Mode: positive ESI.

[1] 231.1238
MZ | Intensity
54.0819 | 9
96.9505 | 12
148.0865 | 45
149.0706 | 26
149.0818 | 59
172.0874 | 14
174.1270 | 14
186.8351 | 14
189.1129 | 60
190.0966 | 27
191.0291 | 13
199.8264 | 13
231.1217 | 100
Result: Ion formula C12H15N4O+; adduct and structure open. Another ion of the same compound would help confirm this. Eluted at 608 s.
Peaks: m/z 148.0865 C8H10N3+ (C4H5NO lost); m/z 149.0706 C8H9N2O+ (C4H6N2 lost); m/z 149.0818 C7H9N4+ (C5H6O lost); m/z 172.0874 C10H10N3+ (C2H5NO lost); m/z 189.1129 C10H13N4+ (C2H2O lost); m/z 190.0966 C10H12N3O+ (C2H3N lost); m/z 231.1217 C12H15N4O+ precursor

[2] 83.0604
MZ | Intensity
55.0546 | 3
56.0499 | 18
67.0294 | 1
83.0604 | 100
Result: Ion C4H7N2+, likely [M+H]+ of C4H6N2; structure open. Eluted at 613 s.
Peaks: m/z 56.0499 C3H6N+ (HCN lost); m/z 67.0294 C3H3N2+ (CH4 lost); m/z 83.0604 C4H7N2+ precursor
Candidates for C4H6N2 [M+H]+, with the chance of each: 1-Methylimidazole, Cn1ccnc1 35%; 4-methylimidazole, Cc1cnc[nH]1 14%; Fomepizole, Cc1cn[nH]c1 6%; 2-Methylimidazole, Cc1ncc[nH]1 6%; other 39%

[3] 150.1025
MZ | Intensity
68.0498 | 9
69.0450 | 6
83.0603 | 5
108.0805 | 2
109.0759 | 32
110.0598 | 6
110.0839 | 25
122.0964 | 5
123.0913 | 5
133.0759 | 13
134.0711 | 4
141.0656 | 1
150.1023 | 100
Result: Ion formula C8H12N3+; adduct and structure open. Eluted at 613 s.
Peaks: m/z 68.0498 C4H6N+ (C4H6N2 lost); m/z 69.0450 C3H5N2+ (C5H7N lost); m/z 83.0603 C4H7N2+ (C4H5N lost); m/z 108.0805 C7H10N+ (CH2N2 lost); m/z 109.0759 C6H9N2+ (C2H3N lost); m/z 123.0913 C7H11N2+ (HCN lost); m/z 133.0759 C8H9N2+ (NH3 lost); m/z 134.0711 C7H8N3+ (CH4 lost); m/z 150.1023 C8H12N3+ precursor

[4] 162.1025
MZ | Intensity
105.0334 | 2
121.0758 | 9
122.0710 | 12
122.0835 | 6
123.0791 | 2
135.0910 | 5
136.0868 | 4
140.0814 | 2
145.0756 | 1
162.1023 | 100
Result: Ion formula C9H12N3+; adduct and structure open. Eluted at 614 s.
Peaks: m/z 121.0758 C7H9N2+ (C2H3N lost); m/z 122.0710 C6H8N3+ (C3H4 lost); m/z 122.0835 C7H10N2+•; m/z 135.0910 C8H11N2+ (HCN lost); m/z 136.0868 C7H10N3+ (C2H2 lost); m/z 145.0756 C9H9N2+ (NH3 lost); m/z 162.1023 C9H12N3+ precursor

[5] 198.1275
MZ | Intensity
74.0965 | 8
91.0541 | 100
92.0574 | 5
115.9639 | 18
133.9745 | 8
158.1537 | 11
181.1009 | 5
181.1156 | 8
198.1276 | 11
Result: Ion formula C14H16N+; adduct and structure open. Class: Benzene and substituted derivatives. Eluted at 616 s.
Peaks: m/z 91.0541 C7H7+ (C7H9N lost); m/z 181.1009 C14H13+ (NH3 lost); m/z 198.1276 C14H16N+ precursor

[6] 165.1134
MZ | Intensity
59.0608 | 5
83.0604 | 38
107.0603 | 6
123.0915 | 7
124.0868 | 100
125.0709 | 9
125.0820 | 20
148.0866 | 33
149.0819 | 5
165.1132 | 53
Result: Ion formula C8H13N4+; adduct and structure open. Eluted at 620 s.
Peaks: m/z 59.0608 C2H7N2+ (C6H6N2 lost); m/z 83.0604 C4H7N2+ (C4H6N2 lost); m/z 107.0603 C6H7N2+ (C2H6N2 lost); m/z 123.0915 C7H11N2+ (CH2N2 lost); m/z 124.0868 C6H10N3+ (C2H3N lost); m/z 125.0820 C5H9N4+ (C3H4 lost); m/z 148.0866 C8H10N3+ (NH3 lost); m/z 149.0819 C7H9N4+ (CH4 lost); m/z 165.1132 C8H13N4+ precursor

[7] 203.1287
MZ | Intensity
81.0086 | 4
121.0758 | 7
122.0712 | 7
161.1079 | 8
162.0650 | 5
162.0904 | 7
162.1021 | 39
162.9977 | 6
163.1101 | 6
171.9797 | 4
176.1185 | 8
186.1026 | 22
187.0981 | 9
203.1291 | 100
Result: Ion formula C11H15N4+; adduct and structure open. Eluted at 633 s.
Peaks: m/z 121.0758 C7H9N2+ (C4H6N2 lost); m/z 122.0712 C6H8N3+ (C5H7N lost); m/z 161.1079 C10H13N2+ (CH2N2 lost); m/z 162.0904 C8H10N4+•; m/z 162.1021 C9H12N3+ (C2H3N lost); m/z 163.1101 C9H13N3+•; m/z 176.1185 C10H14N3+ (HCN lost); m/z 186.1026 C11H12N3+ (NH3 lost); m/z 187.0981 C10H11N4+ (CH4 lost); m/z 203.1291 C11H15N4+ precursor

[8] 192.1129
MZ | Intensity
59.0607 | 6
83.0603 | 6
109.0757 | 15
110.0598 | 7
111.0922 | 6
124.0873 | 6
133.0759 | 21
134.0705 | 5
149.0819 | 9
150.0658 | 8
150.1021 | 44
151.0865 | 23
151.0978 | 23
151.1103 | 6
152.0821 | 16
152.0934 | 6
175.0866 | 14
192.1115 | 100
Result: Ion formula C10H14N3O+; adduct and structure open. Eluted at 633 s.
Peaks: m/z 59.0607 C2H7N2+ (C8H7NO lost); m/z 83.0603 C4H7N2+ (C6H7NO lost); m/z 109.0757 C6H9N2+ (C4H5NO lost); m/z 110.0598 C6H8NO+ (C4H6N2 lost); m/z 111.0922 C6H11N2+ (C4H3NO lost); m/z 124.0873 C6H10N3+ (C4H4O lost); m/z 133.0759 C8H9N2+ (C2H5NO lost); m/z 134.0705 C7H8N3+ (C3H6O lost); m/z 150.0658 C7H8N3O+ (C3H6 lost); m/z 150.1021 C8H12N3+ (C2H2O lost); m/z 151.0865 C8H11N2O+ (C2H3N lost); m/z 151.1103 C8H13N3+•; m/z 152.0821 C7H10N3O+ (C3H4 lost); m/z 152.0934 C8H12N2O+•; m/z 175.0866 C10H11N2O+ (NH3 lost); m/z 192.1115 C10H14N3O+ precursor

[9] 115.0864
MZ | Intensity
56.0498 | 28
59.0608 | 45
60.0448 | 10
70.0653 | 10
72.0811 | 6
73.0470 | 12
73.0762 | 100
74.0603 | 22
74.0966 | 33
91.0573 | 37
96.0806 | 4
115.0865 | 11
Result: Ion C5H11N2O+, likely [M+H]+ of C5H10N2O; structure open. Eluted at 635 s.
Peaks: m/z 56.0498 C3H6N+ (C2H5NO lost); m/z 59.0608 C2H7N2+ (C3H4O lost); m/z 60.0448 C2H6NO+ (C3H5N lost); m/z 70.0653 C4H8N+ (CH3NO lost); m/z 72.0811 C4H10N+ (HNCO lost); m/z 73.0762 C3H9N2+ (C2H2O lost); m/z 74.0603 C3H8NO+ (C2H3N lost); m/z 115.0865 C5H11N2O+ precursor
Candidates for C5H10N2O [M+H]+, with the chance of each: N-ethanimidoyl-N-methylacetamide, CC(=N)N(C)C(C)=O 7%; N-(1-aminopropylidene)acetamide, CCC(N)=NC(C)=O 5%; other 88%

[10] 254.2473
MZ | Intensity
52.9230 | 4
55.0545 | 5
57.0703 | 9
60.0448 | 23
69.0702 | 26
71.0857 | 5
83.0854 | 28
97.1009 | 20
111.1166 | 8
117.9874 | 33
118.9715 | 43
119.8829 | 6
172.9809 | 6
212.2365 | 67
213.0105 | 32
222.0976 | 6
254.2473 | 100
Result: Ion formula C16H32NO+; adduct and structure open. Eluted at 640 s.
Peaks: m/z 55.0545 C4H7+ (C12H25NO lost); m/z 57.0703 C4H9+ (C12H23NO lost); m/z 60.0448 C2H6NO+ (C14H26 lost); m/z 69.0702 C5H9+ (C11H23NO lost); m/z 71.0857 C5H11+ (C11H21NO lost); m/z 83.0854 C6H11+ (C10H21NO lost); m/z 97.1009 C7H13+ (C9H19NO lost); m/z 111.1166 C8H15+ (C8H17NO lost); m/z 212.2365 C14H30N+ (C2H2O lost); m/z 254.2473 C16H32NO+ precursor
Candidates, with the chance of each: N-(3-hydroxytetradecan-2-yl)acetamide, CCCCCCCCCCCC(O)C(C)NC(C)=O as [M+H-H2O]+ 24%; N-[(Z)-tetradec-9-enyl]acetamide, CCCCC=CCCCCCCCCNC(C)=O as [M+H]+ 15%; other 61%

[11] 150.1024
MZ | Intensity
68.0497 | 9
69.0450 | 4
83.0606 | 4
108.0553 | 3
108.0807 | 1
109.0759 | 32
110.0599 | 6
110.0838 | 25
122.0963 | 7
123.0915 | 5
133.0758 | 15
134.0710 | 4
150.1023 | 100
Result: Ion formula C8H12N3+; adduct and structure open. Eluted at 643 s.
Peaks: m/z 68.0497 C4H6N+ (C4H6N2 lost); m/z 69.0450 C3H5N2+ (C5H7N lost); m/z 83.0606 C4H7N2+ (C4H5N lost); m/z 108.0553 C5H6N3+ (C3H6 lost); m/z 108.0807 C7H10N+ (CH2N2 lost); m/z 109.0759 C6H9N2+ (C2H3N lost); m/z 123.0915 C7H11N2+ (HCN lost); m/z 133.0758 C8H9N2+ (NH3 lost); m/z 134.0710 C7H8N3+ (CH4 lost); m/z 150.1023 C8H12N3+ precursor

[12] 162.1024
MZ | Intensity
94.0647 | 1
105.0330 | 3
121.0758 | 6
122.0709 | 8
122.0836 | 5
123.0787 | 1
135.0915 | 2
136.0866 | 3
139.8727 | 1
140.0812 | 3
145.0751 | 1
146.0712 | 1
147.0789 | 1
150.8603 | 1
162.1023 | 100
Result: Ion formula C9H12N3+; adduct and structure open. Eluted at 645 s.
Peaks: m/z 94.0647 C6H8N+ (C3H4N2 lost); m/z 105.0330 C5H3N3+•; m/z 121.0758 C7H9N2+ (C2H3N lost); m/z 122.0709 C6H8N3+ (C3H4 lost); m/z 122.0836 C7H10N2+•; m/z 135.0915 C8H11N2+ (HCN lost); m/z 136.0866 C7H10N3+ (C2H2 lost); m/z 145.0751 C9H9N2+ (NH3 lost); m/z 146.0712 C8H8N3+ (CH4 lost); m/z 147.0789 C8H9N3+•; m/z 162.1023 C9H12N3+ precursor

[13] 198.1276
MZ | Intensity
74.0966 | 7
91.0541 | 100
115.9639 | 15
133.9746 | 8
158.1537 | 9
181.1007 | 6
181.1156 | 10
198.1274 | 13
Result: Ion formula C14H16N+; adduct and structure open. Class: Benzene and substituted derivatives. Eluted at 646 s.
Peaks: m/z 91.0541 C7H7+ (C7H9N lost); m/z 181.1007 C14H13+ (NH3 lost); m/z 198.1274 C14H16N+ precursor

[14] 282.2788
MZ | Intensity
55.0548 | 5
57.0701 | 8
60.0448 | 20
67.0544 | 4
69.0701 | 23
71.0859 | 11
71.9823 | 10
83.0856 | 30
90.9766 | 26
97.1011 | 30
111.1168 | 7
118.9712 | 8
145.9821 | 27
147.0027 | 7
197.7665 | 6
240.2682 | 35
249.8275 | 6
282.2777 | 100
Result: Ion formula C18H36NO+; adduct and structure open. Eluted at 658 s.
Peaks: m/z 55.0548 C4H7+; m/z 57.0701 C4H9+; m/z 60.0448 C2H6NO+; m/z 67.0544 C5H7+; m/z 69.0701 C5H9+; m/z 71.0859 C5H11+; m/z 83.0856 C6H11+ (C12H25NO lost); m/z 97.1011 C7H13+ (C11H23NO lost); m/z 111.1168 C8H15+ (C10H21NO lost); m/z 240.2682 C16H34N+ (C2H2O lost); m/z 282.2777 C18H36NO+ precursor
Candidates, with the chance of each: CCCCCCC=CCCCCCCCCNC(C)=O as [M+H]+ (in silico) 13%; N-[(2S,3R)-3-hydroxyhexadecan-2-yl]acetamide, CCCCCCCCCCCCCC(O)C(C)NC(C)=O as [M+H-H2O]+ 8%; other 79%

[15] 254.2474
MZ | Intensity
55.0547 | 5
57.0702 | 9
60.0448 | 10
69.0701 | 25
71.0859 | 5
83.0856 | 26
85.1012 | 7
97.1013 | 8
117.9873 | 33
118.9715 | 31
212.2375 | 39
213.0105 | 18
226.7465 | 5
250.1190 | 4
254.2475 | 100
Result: Ion formula C16H32NO+; adduct and structure open. Eluted at 671 s.
Peaks: m/z 55.0547 C4H7+ (C12H25NO lost); m/z 57.0702 C4H9+ (C12H23NO lost); m/z 60.0448 C2H6NO+ (C14H26 lost); m/z 69.0701 C5H9+ (C11H23NO lost); m/z 71.0859 C5H11+ (C11H21NO lost); m/z 83.0856 C6H11+ (C10H21NO lost); m/z 85.1012 C6H13+ (C10H19NO lost); m/z 97.1013 C7H13+ (C9H19NO lost); m/z 212.2375 C14H30N+ (C2H2O lost); m/z 254.2475 C16H32NO+ precursor
Candidates, with the chance of each: N-(3-hydroxytetradecan-2-yl)acetamide, CCCCCCCCCCCC(O)C(C)NC(C)=O as [M+H-H2O]+ 24%; N-[(Z)-tetradec-9-enyl]acetamide, CCCCC=CCCCCCCCCNC(C)=O as [M+H]+ 15%; other 61%

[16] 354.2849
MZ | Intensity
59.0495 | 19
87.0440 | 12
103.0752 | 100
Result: Ion C17H40NO6+, likely [M+NH4]+ of C17H36O6; structure open. Class: Organooxygen compounds. Eluted at 684 s.
Peaks: m/z 59.0495 C3H7O+; m/z 87.0440 C4H7O2+; m/z 103.0752 C5H11O2+
Candidates for C17H36O6 [M+NH4]+, with the chance of each: CCCCOCCOCCOCOCCOCCOCCCC 42%; other 58%

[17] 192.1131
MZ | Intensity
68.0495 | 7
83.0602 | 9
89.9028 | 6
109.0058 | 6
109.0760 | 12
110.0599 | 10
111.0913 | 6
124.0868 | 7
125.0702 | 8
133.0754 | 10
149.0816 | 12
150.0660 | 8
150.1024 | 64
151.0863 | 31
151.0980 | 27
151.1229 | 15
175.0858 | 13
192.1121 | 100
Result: Ion formula C10H14N3O+; adduct and structure open. Eluted at 693 s.
Peaks: m/z 68.0495 C4H6N+ (C6H8N2O lost); m/z 83.0602 C4H7N2+ (C6H7NO lost); m/z 109.0760 C6H9N2+ (C4H5NO lost); m/z 110.0599 C6H8NO+ (C4H6N2 lost); m/z 111.0913 C6H11N2+ (C4H3NO lost); m/z 124.0868 C6H10N3+ (C4H4O lost); m/z 125.0702 C6H9N2O+ (C4H5N lost); m/z 133.0754 C8H9N2+ (C2H5NO lost); m/z 150.0660 C7H8N3O+ (C3H6 lost); m/z 150.1024 C8H12N3+ (C2H2O lost); m/z 151.0863 C8H11N2O+ (C2H3N lost); m/z 175.0858 C10H11N2O+ (NH3 lost); m/z 192.1121 C10H14N3O+ precursor

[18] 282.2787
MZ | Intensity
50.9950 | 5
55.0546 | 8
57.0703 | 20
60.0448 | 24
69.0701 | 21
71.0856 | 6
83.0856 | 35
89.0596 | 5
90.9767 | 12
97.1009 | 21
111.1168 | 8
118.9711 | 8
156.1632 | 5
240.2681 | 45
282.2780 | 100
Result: Ion formula C18H36NO+; adduct and structure open. Eluted at 703 s.
Peaks: m/z 55.0546 C4H7+; m/z 57.0703 C4H9+; m/z 60.0448 C2H6NO+; m/z 69.0701 C5H9+; m/z 71.0856 C5H11+; m/z 83.0856 C6H11+ (C12H25NO lost); m/z 97.1009 C7H13+ (C11H23NO lost); m/z 111.1168 C8H15+ (C10H21NO lost); m/z 240.2681 C16H34N+ (C2H2O lost); m/z 282.2780 C18H36NO+ precursor
Candidates, with the chance of each: CCCCCCC=CCCCCCCCCNC(C)=O as [M+H]+ (in silico) 13%; N-[(2S,3R)-3-hydroxyhexadecan-2-yl]acetamide, CCCCCCCCCCCCCC(O)C(C)NC(C)=O as [M+H-H2O]+ 8%; other 79%

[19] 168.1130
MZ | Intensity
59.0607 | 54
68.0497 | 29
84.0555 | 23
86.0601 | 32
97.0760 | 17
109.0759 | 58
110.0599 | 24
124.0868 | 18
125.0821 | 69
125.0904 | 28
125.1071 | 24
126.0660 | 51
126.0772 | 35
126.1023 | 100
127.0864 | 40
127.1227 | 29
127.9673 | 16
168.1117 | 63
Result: Ion formula C8H14N3O+; adduct and structure open. Eluted at 705 s.
Peaks: m/z 59.0607 C2H7N2+ (C6H7NO lost); m/z 68.0497 C4H6N+ (C4H8N2O lost); m/z 84.0555 C3H6N3+ (C5H8O lost); m/z 86.0601 C4H8NO+ (C4H6N2 lost); m/z 97.0760 C5H9N2+ (C3H5NO lost); m/z 109.0759 C6H9N2+ (C2H5NO lost); m/z 110.0599 C6H8NO+ (C2H6N2 lost); m/z 124.0868 C6H10N3+ (C2H4O lost); m/z 125.1071 C7H13N2+ (HNCO lost); m/z 126.0660 C5H8N3O+ (C3H6 lost); m/z 126.1023 C6H12N3+ (C2H2O lost); m/z 127.0864 C6H11N2O+ (C2H3N lost); m/z 168.1117 C8H14N3O+ precursor

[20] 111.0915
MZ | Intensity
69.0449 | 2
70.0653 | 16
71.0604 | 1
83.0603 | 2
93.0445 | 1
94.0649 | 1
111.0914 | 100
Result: Ion formula C6H11N2+; adduct and structure open. Eluted at 706 s.
Peaks: m/z 69.0449 C3H5N2+ (C3H6 lost); m/z 70.0653 C4H8N+ (C2H3N lost); m/z 71.0604 C3H7N2+ (C3H4 lost); m/z 83.0603 C4H7N2+ (C2H4 lost); m/z 94.0649 C6H8N+ (NH3 lost); m/z 111.0914 C6H11N2+ precursor

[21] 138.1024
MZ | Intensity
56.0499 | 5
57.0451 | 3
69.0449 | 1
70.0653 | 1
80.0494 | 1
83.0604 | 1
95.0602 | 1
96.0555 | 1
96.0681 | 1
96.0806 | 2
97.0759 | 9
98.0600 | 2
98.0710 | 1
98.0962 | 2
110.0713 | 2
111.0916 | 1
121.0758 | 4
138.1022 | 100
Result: Ion formula C7H12N3+; adduct and structure open. Eluted at 706 s.
Peaks: m/z 56.0499 C3H6N+ (C4H6N2 lost); m/z 57.0451 C2H5N2+ (C5H7N lost); m/z 69.0449 C3H5N2+ (C4H7N lost); m/z 70.0653 C4H8N+ (C3H4N2 lost); m/z 80.0494 C5H6N+ (C2H6N2 lost); m/z 83.0604 C4H7N2+ (C3H5N lost); m/z 95.0602 C5H7N2+ (C2H5N lost); m/z 96.0555 C4H6N3+ (C3H6 lost); m/z 96.0806 C6H10N+ (CH2N2 lost); m/z 97.0759 C5H9N2+ (C2H3N lost); m/z 98.0710 C4H8N3+ (C3H4 lost); m/z 98.0962 C6H12N+ (CN2 lost); m/z 110.0713 C5H8N3+ (C2H4 lost); m/z 111.0916 C6H11N2+ (HCN lost); m/z 121.0758 C7H9N2+ (NH3 lost); m/z 138.1022 C7H12N3+ precursor

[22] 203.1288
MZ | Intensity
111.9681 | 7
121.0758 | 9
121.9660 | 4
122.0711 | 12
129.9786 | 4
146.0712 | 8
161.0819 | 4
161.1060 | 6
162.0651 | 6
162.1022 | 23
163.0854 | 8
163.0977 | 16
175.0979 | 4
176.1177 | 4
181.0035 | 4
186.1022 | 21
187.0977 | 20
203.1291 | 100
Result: Ion formula C11H15N4+; adduct and structure open. Eluted at 707 s.
Peaks: m/z 121.0758 C7H9N2+ (C4H6N2 lost); m/z 122.0711 C6H8N3+ (C5H7N lost); m/z 146.0712 C8H8N3+ (C3H7N lost); m/z 161.0819 C8H9N4+ (C3H6 lost); m/z 162.1022 C9H12N3+ (C2H3N lost); m/z 163.0977 C8H11N4+ (C3H4 lost); m/z 175.0979 C9H11N4+ (C2H4 lost); m/z 176.1177 C10H14N3+ (HCN lost); m/z 186.1022 C11H12N3+ (NH3 lost); m/z 187.0977 C10H11N4+ (CH4 lost); m/z 203.1291 C11H15N4+ precursor

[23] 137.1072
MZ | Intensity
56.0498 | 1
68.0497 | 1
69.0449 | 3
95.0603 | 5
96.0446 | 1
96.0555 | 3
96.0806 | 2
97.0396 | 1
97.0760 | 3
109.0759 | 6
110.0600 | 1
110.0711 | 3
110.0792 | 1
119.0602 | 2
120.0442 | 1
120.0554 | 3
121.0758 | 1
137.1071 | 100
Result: Ion formula C8H13N2+; adduct and structure open. Eluted at 709 s.
Peaks: m/z 56.0498 C3H6N+ (C5H7N lost); m/z 68.0497 C4H6N+ (C4H7N lost); m/z 69.0449 C3H5N2+ (C5H8 lost); m/z 95.0603 C5H7N2+ (C3H6 lost); m/z 96.0806 C6H10N+ (C2H3N lost); m/z 97.0760 C5H9N2+ (C3H4 lost); m/z 109.0759 C6H9N2+ (C2H4 lost); m/z 121.0758 C7H9N2+ (CH4 lost); m/z 137.1071 C8H13N2+ precursor

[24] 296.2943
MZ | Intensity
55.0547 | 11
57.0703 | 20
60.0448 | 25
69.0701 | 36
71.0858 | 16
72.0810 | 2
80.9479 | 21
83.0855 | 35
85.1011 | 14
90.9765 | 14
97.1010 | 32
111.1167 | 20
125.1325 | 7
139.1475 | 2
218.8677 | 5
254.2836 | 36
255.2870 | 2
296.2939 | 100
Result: Ion formula C19H38NO+; adduct and structure open. Eluted at 710 s.
Peaks: m/z 55.0547 C4H7+; m/z 57.0703 C4H9+; m/z 60.0448 C2H6NO+; m/z 69.0701 C5H9+; m/z 71.0858 C5H11+; m/z 72.0810 C4H10N+; m/z 83.0855 C6H11+; m/z 85.1011 C6H13+; m/z 97.1010 C7H13+ (C12H25NO lost); m/z 111.1167 C8H15+ (C11H23NO lost); m/z 125.1325 C9H17+ (C10H21NO lost); m/z 139.1475 C10H19+ (C9H19NO lost); m/z 254.2836 C17H36N+ (C2H2O lost); m/z 296.2939 C19H38NO+ precursor

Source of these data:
Source given for the study: food fermentation metagenome
Mass spectrometer: Q Exactive
Preparation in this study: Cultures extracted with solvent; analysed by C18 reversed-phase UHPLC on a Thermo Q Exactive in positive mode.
Study design: Untargeted metabolomics of cheese-associated microbial cultures, including bacterial and fungal isolates grown alone and in co-culture with E. coli strains. The design includes monocultures and pairwise co-cultures plus solvent, wash and standard runs.
Method: C18 RP-UHPLC positive, Q Exactive
Dataset: cheese cultures - Jan 2018
Tags: cheese, bacteria, fungi, untargeted
